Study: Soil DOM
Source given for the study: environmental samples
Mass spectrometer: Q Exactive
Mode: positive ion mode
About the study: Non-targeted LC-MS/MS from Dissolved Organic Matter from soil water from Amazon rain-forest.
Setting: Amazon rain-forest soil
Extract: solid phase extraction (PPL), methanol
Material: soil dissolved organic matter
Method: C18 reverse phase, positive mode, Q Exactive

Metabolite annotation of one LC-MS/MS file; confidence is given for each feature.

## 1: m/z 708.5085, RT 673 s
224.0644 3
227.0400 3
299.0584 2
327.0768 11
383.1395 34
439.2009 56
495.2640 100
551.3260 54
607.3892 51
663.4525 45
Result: Unknown.

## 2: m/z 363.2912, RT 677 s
77.0056 8 C2H5OS+
93.0001 7 C2H5O2S+
121.0308 4 C4H9O2S+
139.0417 100 C4H11O3S+
251.1663 24 C12H27O3S+
363.2901 11 C20H43O3S+ (precursor)
Result: Level 4: C20H42O3S | [M+H]+.

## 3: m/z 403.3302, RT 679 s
105.0331 12 C7H5O+
129.0178 2
147.0910 13 C9H11N2+
148.0751 100 C9H10NO+
165.1016 35 C9H13N2O+
185.0806 1
281.2935 29 C18H37N2+
282.2772 11 C18H36NO+
385.3184 2
403.3276 7 C25H43N2O2+ (precursor)
Result: C25H43N2O2+; most likely C25H42N2O2 as [M+H]+. No structure assigned. Likely class: Benzene and substituted derivatives. (p = 0.99)

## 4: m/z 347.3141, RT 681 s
83.0855 4 C6H11+
85.1009 18 C6H13+
89.0594 100
104.9521 4
125.0628 4
133.0854 19
151.0960 36 C6H15O4+
294.3038 4
314.2416 5
342.2022 4
Result: The ion is C20H43O4+. Likely class: Organooxygen compounds. (p = 1.00)

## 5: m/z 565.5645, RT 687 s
91.9123 1
281.2939 27 C18H37N2+
282.2779 100 C18H36NO+
299.3040 19 C18H39N2O+
309.3248 26 C20H41N2+
310.3088 92 C20H40NO+
310.3452 2
327.3357 20 C20H43N2O+
547.5577 1
565.5640 13 C36H73N2O2+ (precursor)
Result: The ion is C36H73N2O2+. Likely class: Fatty Acyls. (p = 1.00)
